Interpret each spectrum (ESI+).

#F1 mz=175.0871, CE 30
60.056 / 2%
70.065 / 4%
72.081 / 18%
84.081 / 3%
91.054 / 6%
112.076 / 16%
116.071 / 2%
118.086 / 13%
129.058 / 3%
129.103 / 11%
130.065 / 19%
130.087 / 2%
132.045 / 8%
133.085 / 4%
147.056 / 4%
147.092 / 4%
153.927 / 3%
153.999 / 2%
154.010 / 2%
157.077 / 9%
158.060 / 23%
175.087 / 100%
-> Ion formula probably C10H11N2O+. (p = 0.59).
Assigned peaks: 70.065 C4H8N+ | 91.054 C7H7+ (loss of C3H4N2O) | 129.058 C9H7N+• | 130.065 C9H8N+ (loss of CH3NO) | 132.045 C8H6NO+ (loss of C2H5N) | 147.056 C8H7N2O+ (loss of C2H4) | 147.092 C9H11N2+ (loss of CO) | 157.077 C10H9N2+ (loss of H2O) | 158.060 C10H8NO+ (loss of NH3) | 175.087 precursor

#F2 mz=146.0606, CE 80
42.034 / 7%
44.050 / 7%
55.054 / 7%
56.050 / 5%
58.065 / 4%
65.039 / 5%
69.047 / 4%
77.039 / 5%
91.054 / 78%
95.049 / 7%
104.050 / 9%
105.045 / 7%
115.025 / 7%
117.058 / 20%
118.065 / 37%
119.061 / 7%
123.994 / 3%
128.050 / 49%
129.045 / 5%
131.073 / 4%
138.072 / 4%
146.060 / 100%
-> Ion formula probably C9H8NO+. May be an in-source fragment. (p = 0.79).
Assigned peaks: 42.034 C2H4N+ | 65.039 C5H5+ (loss of C4H3NO) | 77.039 C6H5+ (loss of C3H3NO) | 91.054 C7H7+ (loss of C2HNO) | 104.050 C7H6N+ (loss of C2H2O) | 117.058 C8H7N+• | 118.065 C8H8N+ (loss of CO) | 128.050 C9H6N+ (loss of H2O) | 146.060 precursor

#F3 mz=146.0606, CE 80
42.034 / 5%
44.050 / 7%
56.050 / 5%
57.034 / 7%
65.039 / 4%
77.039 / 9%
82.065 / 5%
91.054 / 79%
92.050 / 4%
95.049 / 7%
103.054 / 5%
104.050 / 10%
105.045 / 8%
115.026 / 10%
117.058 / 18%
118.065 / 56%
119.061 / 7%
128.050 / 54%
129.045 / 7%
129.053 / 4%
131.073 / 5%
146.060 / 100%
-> Ion formula probably C9H8NO+. May be an in-source fragment. (p = 0.79).
Assigned peaks: 42.034 C2H4N+ | 57.034 C3H5O+ (loss of C6H3N) | 65.039 C5H5+ (loss of C4H3NO) | 77.039 C6H5+ (loss of C3H3NO) | 91.054 C7H7+ (loss of C2HNO) | 92.050 C6H6N+ (loss of C3H2O) | 103.054 C8H7+ (loss of HNCO) | 104.050 C7H6N+ (loss of C2H2O) | 117.058 C8H7N+• | 118.065 C8H8N+ (loss of CO) | 128.050 C9H6N+ (loss of H2O) | 146.060 precursor

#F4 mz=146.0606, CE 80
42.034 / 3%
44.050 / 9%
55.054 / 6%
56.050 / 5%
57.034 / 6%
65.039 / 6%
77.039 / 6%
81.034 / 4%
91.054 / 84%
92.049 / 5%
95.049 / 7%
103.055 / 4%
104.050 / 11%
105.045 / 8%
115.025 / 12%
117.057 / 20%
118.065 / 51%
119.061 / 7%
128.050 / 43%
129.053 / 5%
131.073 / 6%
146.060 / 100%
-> Ion formula probably C9H8NO+. (p = 0.79).
Assigned peaks: 42.034 C2H4N+ | 57.034 C3H5O+ (loss of C6H3N) | 65.039 C5H5+ (loss of C4H3NO) | 77.039 C6H5+ (loss of C3H3NO) | 81.034 C5H5O+ (loss of C4H3N) | 91.054 C7H7+ (loss of C2HNO) | 92.049 C6H6N+ (loss of C3H2O) | 103.055 C8H7+ (loss of HNCO) | 104.050 C7H6N+ (loss of C2H2O) | 117.057 C8H7N+• | 118.065 C8H8N+ (loss of CO) | 128.050 C9H6N+ (loss of H2O) | 146.060 precursor

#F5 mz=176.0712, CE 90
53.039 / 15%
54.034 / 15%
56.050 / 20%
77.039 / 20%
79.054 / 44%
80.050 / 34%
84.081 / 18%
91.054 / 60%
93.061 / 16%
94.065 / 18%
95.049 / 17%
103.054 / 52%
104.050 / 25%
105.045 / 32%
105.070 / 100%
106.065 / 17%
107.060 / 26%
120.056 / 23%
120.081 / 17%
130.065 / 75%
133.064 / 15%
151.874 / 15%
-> The ion is C10H10NO2+. (p = 0.92).
Assigned peaks: 53.039 C4H5+ | 54.034 C3H4N+ | 56.050 C3H6N+ | 77.039 C6H5+ (loss of C4H5NO2) | 79.054 C6H7+ (loss of C4H3NO2) | 80.050 C5H6N+ (loss of C5H4O2) | 91.054 C7H7+ (loss of C3H3NO2) | 94.065 C6H8N+ (loss of C4H2O2) | 95.049 C6H7O+ (loss of C4H3NO) | 103.054 C8H7+ (loss of C2H3NO2) | 104.050 C7H6N+ (loss of C3H4O2) | 105.070 C8H9+ (loss of C2HNO2) | 106.065 C7H8N+ (loss of C3H2O2) | 120.081 C8H10N+ (loss of C2O2) | 130.065 C9H8N+ (loss of CH2O2)

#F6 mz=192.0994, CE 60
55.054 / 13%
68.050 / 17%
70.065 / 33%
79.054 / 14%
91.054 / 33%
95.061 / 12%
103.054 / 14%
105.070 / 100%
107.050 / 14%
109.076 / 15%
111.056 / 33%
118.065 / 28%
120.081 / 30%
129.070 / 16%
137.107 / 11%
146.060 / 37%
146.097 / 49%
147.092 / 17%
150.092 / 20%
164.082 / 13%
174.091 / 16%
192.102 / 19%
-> The ion is C11H14NO2+. (p = 0.92).
Assigned peaks: 55.054 C4H7+ | 68.050 C4H6N+ | 70.065 C4H8N+ | 79.054 C6H7+ | 91.054 C7H7+ | 103.054 C8H7+ (loss of C3H7NO2) | 105.070 C8H9+ (loss of C3H5NO2) | 107.050 C7H7O+ (loss of C4H7NO) | 118.065 C8H8N+ (loss of C3H6O2) | 120.081 C8H10N+ (loss of C3H4O2) | 129.070 C10H9+ (loss of CH5NO2) | 146.060 C9H8NO+ (loss of C2H6O) | 146.097 C10H12N+ (loss of CH2O2) | 150.092 C9H12NO+ (loss of C2H2O) | 174.091 C11H12NO+ (loss of H2O) | 192.102 precursor

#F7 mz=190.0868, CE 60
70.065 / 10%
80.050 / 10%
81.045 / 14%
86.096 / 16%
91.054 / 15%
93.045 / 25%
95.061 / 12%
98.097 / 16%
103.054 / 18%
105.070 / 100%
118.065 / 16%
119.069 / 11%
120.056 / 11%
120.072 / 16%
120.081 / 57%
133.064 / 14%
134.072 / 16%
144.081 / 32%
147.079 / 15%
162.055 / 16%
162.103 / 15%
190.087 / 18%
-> The ion is C11H12NO2+. (p = 0.92).
Assigned peaks: 70.065 C4H8N+ | 80.050 C5H6N+ | 91.054 C7H7+ (loss of C4H5NO2) | 103.054 C8H7+ (loss of C3H5NO2) | 105.070 C8H9+ (loss of C3H3NO2) | 118.065 C8H8N+ (loss of C3H4O2) | 120.056 C8H8O+• | 120.081 C8H10N+ (loss of C3H2O2) | 144.081 C10H10N+ (loss of CH2O2) | 162.055 C9H8NO2+ (loss of C2H4) | 190.087 precursor

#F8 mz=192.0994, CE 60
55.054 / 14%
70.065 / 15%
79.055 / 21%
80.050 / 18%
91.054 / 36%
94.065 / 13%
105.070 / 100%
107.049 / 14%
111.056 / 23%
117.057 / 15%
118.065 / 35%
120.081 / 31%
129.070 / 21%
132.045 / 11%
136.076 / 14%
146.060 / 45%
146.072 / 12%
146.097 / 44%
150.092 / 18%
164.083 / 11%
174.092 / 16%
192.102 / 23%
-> The ion is C11H14NO2+. (p = 0.92).
Assigned peaks: 55.054 C4H7+ | 70.065 C4H8N+ | 79.055 C6H7+ | 80.050 C5H6N+ | 91.054 C7H7+ | 94.065 C6H8N+ (loss of C5H6O2) | 105.070 C8H9+ (loss of C3H5NO2) | 107.049 C7H7O+ (loss of C4H7NO) | 117.057 C8H7N+• | 118.065 C8H8N+ (loss of C3H6O2) | 120.081 C8H10N+ (loss of C3H4O2) | 129.070 C10H9+ (loss of CH5NO2) | 132.045 C8H6NO+ (loss of C3H8O) | 136.076 C8H10NO+ (loss of C3H4O) | 146.060 C9H8NO+ (loss of C2H6O) | 146.097 C10H12N+ (loss of CH2O2) | 150.092 C9H12NO+ (loss of C2H2O) | 174.092 C11H12NO+ (loss of H2O) | 192.102 precursor

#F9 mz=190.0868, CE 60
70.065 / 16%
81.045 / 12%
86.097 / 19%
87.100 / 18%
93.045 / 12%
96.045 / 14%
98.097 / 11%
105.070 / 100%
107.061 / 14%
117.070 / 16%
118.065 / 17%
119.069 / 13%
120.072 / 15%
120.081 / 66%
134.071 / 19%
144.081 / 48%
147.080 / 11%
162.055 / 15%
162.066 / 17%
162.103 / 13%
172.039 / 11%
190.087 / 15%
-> The ion is C11H12NO2+. (p = 0.92).
Assigned peaks: 70.065 C4H8N+ | 96.045 C5H6NO+ (loss of C6H6O) | 105.070 C8H9+ (loss of C3H3NO2) | 117.070 C9H9+ (loss of C2H3NO2) | 118.065 C8H8N+ (loss of C3H4O2) | 120.081 C8H10N+ (loss of C3H2O2) | 144.081 C10H10N+ (loss of CH2O2) | 162.055 C9H8NO2+ (loss of C2H4) | 190.087 precursor

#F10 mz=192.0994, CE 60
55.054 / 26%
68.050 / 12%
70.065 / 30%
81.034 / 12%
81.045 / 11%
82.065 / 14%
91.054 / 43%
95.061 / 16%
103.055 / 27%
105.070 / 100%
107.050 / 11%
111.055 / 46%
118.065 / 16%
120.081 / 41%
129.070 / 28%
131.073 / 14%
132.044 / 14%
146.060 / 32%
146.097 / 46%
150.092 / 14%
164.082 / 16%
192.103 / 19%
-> The ion is C11H14NO2+. (p = 0.92).
Assigned peaks: 55.054 C4H7+ | 68.050 C4H6N+ | 70.065 C4H8N+ | 81.034 C5H5O+ | 82.065 C5H8N+ | 91.054 C7H7+ | 103.055 C8H7+ (loss of C3H7NO2) | 105.070 C8H9+ (loss of C3H5NO2) | 107.050 C7H7O+ (loss of C4H7NO) | 118.065 C8H8N+ (loss of C3H6O2) | 120.081 C8H10N+ (loss of C3H4O2) | 129.070 C10H9+ (loss of CH5NO2) | 131.073 C9H9N+• | 132.044 C8H6NO+ (loss of C3H8O) | 146.060 C9H8NO+ (loss of C2H6O) | 146.097 C10H12N+ (loss of CH2O2) | 150.092 C9H12NO+ (loss of C2H2O) | 192.103 precursor

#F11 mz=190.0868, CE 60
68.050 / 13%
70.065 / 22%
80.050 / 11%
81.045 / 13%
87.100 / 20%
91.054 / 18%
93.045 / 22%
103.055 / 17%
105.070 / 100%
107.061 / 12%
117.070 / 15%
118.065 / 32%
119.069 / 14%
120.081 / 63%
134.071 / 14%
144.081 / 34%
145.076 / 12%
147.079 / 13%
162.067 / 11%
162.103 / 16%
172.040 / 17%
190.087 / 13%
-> The ion is C11H12NO2+. (p = 0.92).
Assigned peaks: 68.050 C4H6N+ | 70.065 C4H8N+ | 80.050 C5H6N+ | 91.054 C7H7+ (loss of C4H5NO2) | 103.055 C8H7+ (loss of C3H5NO2) | 105.070 C8H9+ (loss of C3H3NO2) | 117.070 C9H9+ (loss of C2H3NO2) | 118.065 C8H8N+ (loss of C3H4O2) | 120.081 C8H10N+ (loss of C3H2O2) | 144.081 C10H10N+ (loss of CH2O2) | 190.087 precursor

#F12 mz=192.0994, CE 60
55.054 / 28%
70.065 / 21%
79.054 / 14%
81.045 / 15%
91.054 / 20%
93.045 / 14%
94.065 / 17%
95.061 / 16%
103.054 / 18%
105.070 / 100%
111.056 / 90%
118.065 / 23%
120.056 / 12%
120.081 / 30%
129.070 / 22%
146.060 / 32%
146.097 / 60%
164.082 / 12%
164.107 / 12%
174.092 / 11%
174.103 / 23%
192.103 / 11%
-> The ion is C11H14NO2+. (p = 0.92).
Assigned peaks: 55.054 C4H7+ | 70.065 C4H8N+ | 79.054 C6H7+ | 91.054 C7H7+ | 94.065 C6H8N+ (loss of C5H6O2) | 103.054 C8H7+ (loss of C3H7NO2) | 105.070 C8H9+ (loss of C3H5NO2) | 118.065 C8H8N+ (loss of C3H6O2) | 120.081 C8H10N+ (loss of C3H4O2) | 129.070 C10H9+ (loss of CH5NO2) | 146.060 C9H8NO+ (loss of C2H6O) | 146.097 C10H12N+ (loss of CH2O2) | 164.107 C10H14NO+ (loss of CO) | 174.092 C11H12NO+ (loss of H2O) | 192.103 precursor

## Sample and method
Source: Bacteroides uniformis
Instrument: Thermo Orbitrap Exploris 480
Sample metadata: material: culture supernatant; medium: tryptic soy broth; strain: strain C1; sample source: Human gut bacteria; condition: MECFS
Data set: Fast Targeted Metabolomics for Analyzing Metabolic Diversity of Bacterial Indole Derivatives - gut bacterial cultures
